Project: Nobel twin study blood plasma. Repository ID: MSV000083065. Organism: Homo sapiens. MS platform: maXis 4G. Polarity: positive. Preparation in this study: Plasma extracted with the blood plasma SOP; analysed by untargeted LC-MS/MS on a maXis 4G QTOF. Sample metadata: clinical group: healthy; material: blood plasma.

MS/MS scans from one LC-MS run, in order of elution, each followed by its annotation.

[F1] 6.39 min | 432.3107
76.040 (5), 105.071 (5, C8H9+), 107.090 (5), 109.097 (6), 121.102 (6, C9H13+), 145.103 (5), 150.100 (5), 158.075 (5), 161.132 (6, C12H17+), 163.143 (5), 172.078 (5), 187.144 (6), 215.182 (13), 227.180 (14, C17H23+), 229.160 (9), 229.192 (7), 252.161 (6), 254.140 (5), 280.980 (5), 311.286 (5), 320.341 (6), 339.263 (10), 358.042 (5), 398.165 (7), 414.300 (100, C26H40NO3+ (loss of H2O)), 415.302 (11), 416.305 (9), 432.309 (23, C26H42NO4+ precursor)
What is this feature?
Ion formula C26H42NO4+; adduct and structure open. Estimated probability 1.00.

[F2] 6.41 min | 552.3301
86.097 (5, C5H12N+), 104.107 (46, C5H14NO+), 105.110 (3), 125.000 (5, C2H6O4P+), 184.074 (100), 185.076 (5), 258.112 (2), 434.229 (5), 446.228 (3), 452.248 (3), 464.241 (22), 465.243 (3), 516.311 (6), 517.314 (2), 518.325 (29), 519.327 (8), 534.319 (31, C26H49NO8P+ (loss of H2O)), 535.322 (11), 536.333 (3), 552.331 (16, C26H51NO9P+ precursor)
Best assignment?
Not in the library, but it fragments like LPC 18:2 offset by +31.9898 = +O2. That gives C26H50NO9P ([M+H]+). Probably two more oxygens; the site is not known. The scaffold is a hypothesis.

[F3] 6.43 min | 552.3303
86.096 (5, C5H12N+), 104.108 (31, C5H14NO+), 125.000 (9, C2H6O4P+), 166.061 (3), 184.073 (100), 185.079 (6), 195.086 (2), 209.117 (6, C12H17O3+), 312.120 (2), 434.230 (6, C20H37NO7P+), 464.238 (13), 465.242 (6), 507.512 (2), 516.307 (3), 517.303 (3), 518.323 (18), 519.325 (5), 520.323 (2), 534.318 (25, C26H49NO8P+ (loss of H2O)), 535.323 (7), 552.329 (14, C26H51NO9P+ precursor)
What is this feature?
Ion C26H51NO9P+, likely [M+H]+ of C26H50NO9P; structure open. Class: Glycerophospholipids. Estimated probability 0.94.

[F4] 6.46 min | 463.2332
85.029 (4), 95.011 (2), 113.023 (3), 131.033 (2), 141.018 (27, C6H5O4+), 142.024 (3), 149.059 (6, C9H9O2+), 159.030 (10), 163.078 (4), 165.091 (5, C10H13O2+), 191.107 (43, C12H15O2+), 192.111 (6), 205.123 (44, C13H17O2+), 206.125 (7), 217.123 (17, C14H17O2+), 231.135 (4), 232.142 (2), 245.155 (8), 285.186 (5), 287.201 (100, C19H27O2+), 288.205 (15), 289.208 (3), 297.187 (2), 367.142 (7), 381.153 (2), 427.210 (3), 445.221 (2), 463.235 (33, C25H35O8+ precursor)
What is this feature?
Ion formula C25H35O8+; adduct and structure open. Estimated probability 0.98.

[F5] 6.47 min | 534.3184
86.097 (6, C5H12N+), 104.107 (40, C5H14NO+), 125.001 (21, C2H6O4P+), 163.018 (2), 166.067 (2), 171.119 (2), 175.148 (2), 184.073 (100), 185.078 (11), 258.112 (4), 309.185 (7), 355.190 (9), 356.193 (3), 357.197 (3), 508.419 (2), 516.301 (3), 518.323 (3), 531.222 (41), 532.225 (22), 534.318 (70, C26H49NO8P+ precursor)
What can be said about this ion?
Ion C26H49NO8P+, likely [M+H]+ of C26H48NO8P; structure open. Class: Glycerophospholipids. Estimated probability 0.96.
Candidates for C26H48NO8P [M+H]+, with the chance of each: CCCc1oc(CCCCCCCCC(=O)OCC(O)COP(=O)([O-])OCC[N+](C)(C)C)c(C)c1C (in silico): 6% | CCCc1oc(CCCCCCCCC(=O)OC(CO)COP(=O)([O-])OCC[N+](C)(C)C)c(C)c1C (in silico): 4% | other: 90%

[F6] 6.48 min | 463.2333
85.029 (4), 113.023 (4, C5H5O3+), 131.035 (4), 141.019 (24), 142.020 (3), 149.061 (5), 159.029 (6, C6H7O5+), 163.077 (2), 165.093 (6), 184.074 (4), 189.093 (3), 191.107 (37, C12H15O2+), 192.110 (4), 203.108 (2), 205.124 (36), 206.127 (7), 217.123 (17, C14H17O2+), 231.139 (4, C15H19O2+), 245.155 (7), 285.185 (3), 287.202 (100, C19H27O2+), 288.205 (22), 289.203 (3), 367.140 (6, C18H23O8+ (loss of C7H12)), 368.143 (2), 427.211 (4, C25H31O6+ (loss of 2 H2O)), 445.226 (2), 463.235 (32, C25H35O8+ precursor)
What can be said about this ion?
Ion formula C25H35O8+; adduct and structure open. Estimated probability 0.98.

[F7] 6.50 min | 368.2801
81.069 (2, C6H9+), 83.084 (1), 85.029 (28, C4H5O2+), 86.031 (2), 91.053 (1), 95.084 (1), 97.062 (1), 97.101 (1), 107.083 (1), 109.104 (1), 111.116 (1), 119.085 (1), 123.081 (1), 123.116 (2, C9H15+), 133.101 (2, C10H13+), 144.101 (4, C7H14NO2+), 147.118 (1), 157.048 (1), 189.166 (4), 207.178 (1), 239.131 (1), 309.207 (1), 311.213 (1), 368.281 (100, C21H38NO4+ precursor)
What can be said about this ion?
CAR 14:2, C21H37NO4, [M+H]+; acylcarnitine by its class-specific fragments. Double-bond position and branching are not determined.

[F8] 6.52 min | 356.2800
83.048 (1), 83.084 (2), 85.029 (36, C4H5O2+), 86.032 (1), 95.084 (2), 97.101 (1), 111.115 (1), 131.086 (2, C10H11+), 135.114 (1), 144.103 (3), 183.115 (1), 195.174 (1), 219.139 (1), 297.149 (1), 297.207 (8, C17H29O4+ (loss of C3H9N)), 298.213 (1), 356.280 (100, C20H38NO4+ precursor)
Which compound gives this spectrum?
CAR 13:1, C20H37NO4, [M+H]+; acylcarnitine by its class-specific fragments.

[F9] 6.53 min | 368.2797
81.069 (1), 83.085 (1), 85.029 (20, C4H5O2+), 86.032 (2), 97.101 (1), 109.102 (1, C8H13+), 119.084 (1), 123.118 (1), 133.102 (1, C10H13+), 137.095 (1), 144.103 (2), 157.049 (1), 163.148 (1, C12H19+), 189.166 (2), 190.167 (1), 207.176 (1), 309.207 (2, C18H29O4+ (loss of C3H9N)), 368.281 (100, C21H38NO4+ precursor)
What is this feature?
Fragments are those of a acylcarnitine. Mass fits CAR 14:2, C21H37NO4, as [M+H]+. Double-bond position and branching are not determined.

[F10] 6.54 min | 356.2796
83.084 (2), 85.028 (51, C4H5O2+), 86.033 (1), 97.100 (4), 107.085 (2), 111.117 (1), 119.084 (1), 121.103 (2), 144.102 (2, C7H14NO2+), 177.164 (2), 195.174 (2, C13H23O+), 274.925 (1), 297.208 (7), 298.211 (2), 313.211 (1), 337.256 (1), 356.281 (100, C20H38NO4+ precursor)
What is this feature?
acylcarnitine; CAR 13:1; C20H37NO4; [M+H]+. The chain is known only by its carbons and double bonds.

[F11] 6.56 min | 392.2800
79.054 (4, C6H7+), 81.070 (3, C6H9+), 83.088 (1), 85.029 (20, C4H5O2+), 91.054 (2, C7H7+), 93.068 (2), 105.067 (2), 107.087 (4), 109.101 (2, C8H13+), 119.086 (6, C9H11+), 121.104 (2), 126.057 (2), 130.073 (2), 131.082 (1), 144.104 (2), 145.103 (1), 147.114 (2), 149.130 (1), 157.018 (2), 157.048 (2), 161.100 (2), 171.119 (4), 189.163 (4), 249.876 (1), 333.132 (1), 390.264 (2), 390.312 (3), 392.281 (100, C23H38NO4+ precursor)
Identity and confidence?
Ion formula C23H38NO4+; adduct and structure open. Estimated probability 0.98.

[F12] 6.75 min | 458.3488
85.029 (10, C4H5O2+), 95.086 (1, C7H11+), 123.120 (1), 139.114 (2), 141.098 (1), 144.101 (1, C7H14NO2+), 147.117 (1, C11H15+), 185.087 (1), 226.237 (1), 233.225 (2), 251.236 (5, C17H31O+), 290.184 (1), 297.205 (1, C17H29O4+), 298.258 (1), 304.175 (1, C14H26NO6+), 315.253 (6, C18H35O4+), 316.249 (2, C17H34NO4+), 325.064 (1), 325.207 (1), 335.271 (1), 357.237 (1), 363.127 (1), 364.338 (1), 376.025 (1), 376.140 (1), 380.265 (1), 423.322 (1), 458.350 (100, C25H48NO6+ precursor)
What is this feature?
[M+H]+ of CAR 18:1;O2, C25H47NO6 (rule-based lipid annotation).

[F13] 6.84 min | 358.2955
85.029 (25, C4H5O2+), 85.102 (1), 109.101 (1), 127.149 (1), 144.101 (2), 145.107 (1), 197.190 (2, C13H25O+), 299.222 (8, C17H31O4+ (loss of C3H9N)), 300.226 (1), 341.217 (1), 358.296 (100, C20H40NO4+ precursor)
What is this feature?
[M+H]+ of CAR 13:0, C20H39NO4 (rule-based lipid annotation). Branching and the place of the chain on the backbone are not determined.

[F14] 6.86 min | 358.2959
85.029 (28, C4H5O2+), 85.101 (1), 86.033 (1), 99.117 (1), 144.101 (2, C7H14NO2+), 197.190 (1, C13H25O+), 299.222 (6, C17H31O4+ (loss of C3H9N)), 300.226 (2), 358.297 (100, C20H40NO4+ precursor)
Identity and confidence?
Level 3: CAR 13:0 | C20H39NO4 | [M+H]+.

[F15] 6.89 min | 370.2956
81.068 (2), 84.927 (1), 85.029 (63, C4H5O2+), 86.030 (1), 95.087 (3), 97.098 (2), 99.116 (2), 111.118 (2), 112.082 (1), 119.017 (1), 144.104 (8), 155.087 (1), 180.077 (1), 183.085 (2), 186.113 (1), 193.052 (2), 196.972 (2), 209.194 (3), 239.160 (2), 258.069 (1), 272.210 (2), 277.160 (2), 311.228 (5), 313.220 (1), 327.200 (1), 329.978 (2), 368.280 (14), 370.296 (100, C21H40NO4+ precursor)
Identity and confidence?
Ion formula C21H40NO4+; adduct and structure open. Estimated probability 1.00.

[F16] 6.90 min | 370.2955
79.054 (1), 81.070 (1), 85.029 (38, C4H5O2+), 86.029 (1), 97.102 (1), 121.099 (1), 125.061 (2), 137.134 (2), 144.104 (4), 167.146 (1), 167.852 (1), 173.099 (1), 179.028 (1), 191.162 (1), 191.181 (2), 205.080 (1), 209.190 (1), 210.196 (1), 229.087 (1), 233.190 (1), 278.104 (2), 286.226 (1), 291.225 (1), 311.219 (4), 312.232 (1), 355.175 (1), 368.279 (16), 370.296 (100, C21H40NO4+ precursor)
Identity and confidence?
Ion formula C21H40NO4+; adduct and structure open. Estimated probability 1.00.

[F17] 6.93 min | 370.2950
85.028 (49, C4H5O2+), 97.085 (3), 109.103 (2), 119.086 (4, C9H11+), 121.102 (3), 125.089 (3), 130.093 (2), 142.166 (3), 143.097 (4), 153.127 (3, C10H17O+), 158.108 (2), 166.062 (2), 184.076 (5), 187.004 (3), 191.179 (2, C14H23+), 199.094 (2), 209.195 (3), 211.117 (2), 269.172 (3), 284.690 (3), 311.222 (7, C18H31O4+ (loss of C3H9N)), 350.249 (2), 351.249 (1), 364.696 (3), 368.279 (12), 370.294 (100, C21H40NO4+ precursor)
What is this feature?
Ion formula C21H40NO4+; adduct and structure open. Estimated probability 0.99.

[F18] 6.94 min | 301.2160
79.054 (10, C6H7+), 81.070 (22, C6H9+), 91.055 (23, C7H7+), 93.070 (44, C7H9+), 105.070 (19, C8H9+), 109.100 (9, C8H13+), 115.058 (9), 117.068 (43), 119.087 (12), 128.061 (12), 129.070 (25, C10H9+), 130.076 (9), 131.086 (36, C10H11+), 135.078 (14), 143.085 (43, C11H11+), 145.102 (34, C11H13+), 157.100 (31, C12H13+), 158.108 (10), 165.069 (14, C13H9+), 165.089 (17), 167.084 (14), 183.117 (9, C14H15+), 185.098 (20), 185.132 (12, C14H17+), 201.163 (13, C15H21+), 235.167 (9), 241.199 (10), 301.217 (100, C20H29O2+ precursor)
Annotation?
Ion formula C20H29O2+; adduct and structure open. Estimated probability 1.00.
Candidates for C20H28O2 [M+H]+, with the chance of each: Norgesterone, C=CC1(O)CCC2C3CCC4=C(CCC(=O)C4)C3CCC21C: 7% | Etynodiol, C#CC1(O)CCC2C3CCC4=CC(O)CCC4C3CCC21C: 4% | other: 89%

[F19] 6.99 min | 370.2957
85.029 (24, C4H5O2+), 86.031 (1), 144.102 (1, C7H14NO2+), 191.180 (1, C14H23+), 209.189 (1, C14H25O+), 311.223 (6), 312.229 (1), 370.296 (100, C21H40NO4+ precursor)
Which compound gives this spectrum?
[M+H]+ of CAR 14:1, C21H39NO4 (rule-based lipid annotation).

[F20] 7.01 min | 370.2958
85.028 (25, C4H5O2+), 86.033 (1), 121.101 (1), 144.102 (2, C7H14NO2+), 157.050 (1), 191.180 (1, C14H23+), 209.192 (1), 255.157 (1), 311.223 (6, C18H31O4+ (loss of C3H9N)), 368.279 (1), 370.297 (100, C21H40NO4+ precursor)
What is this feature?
Lipid: CAR 14:1 (C21H39NO4, [M+H]+).

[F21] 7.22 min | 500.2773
91.056 (6), 95.085 (7, C7H11+), 98.985 (7), 104.106 (5), 106.076 (4), 107.087 (7), 121.101 (5, C9H13+), 129.057 (7), 133.101 (5, C10H13+), 135.113 (5), 145.100 (7), 157.103 (5), 171.120 (4), 173.020 (5, C3H10O6P+), 184.072 (10), 185.134 (6), 186.078 (8), 198.046 (9), 268.214 (5), 285.218 (6), 328.259 (11), 359.260 (100), 360.261 (20), 361.264 (5), 479.323 (4), 482.267 (24, C25H41NO6P+ (loss of H2O)), 498.340 (7), 500.281 (51, C25H43NO7P+ precursor)
What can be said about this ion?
Formula only (level 4): ion C25H43NO7P+; adduct uncertain.

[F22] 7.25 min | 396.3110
83.086 (1, C6H11+), 85.029 (22, C4H5O2+), 86.033 (1), 91.053 (1, C7H7+), 109.104 (1), 119.087 (2), 135.119 (1), 137.096 (2, C9H13O+), 137.135 (1), 143.012 (1), 144.098 (3), 151.144 (2), 152.119 (1), 154.061 (1), 161.135 (1), 162.116 (1), 175.148 (1, C13H19+), 181.079 (1), 184.072 (2), 217.203 (1), 235.193 (1), 253.098 (1), 267.163 (1), 275.273 (1, C20H35+), 337.236 (1, C20H33O4+ (loss of C3H9N)), 365.739 (1), 379.314 (1), 396.312 (100, C23H42NO4+ precursor)
Best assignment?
Ion formula C23H42NO4+; adduct and structure open. Class: Fatty Acyls. Estimated probability 0.91.
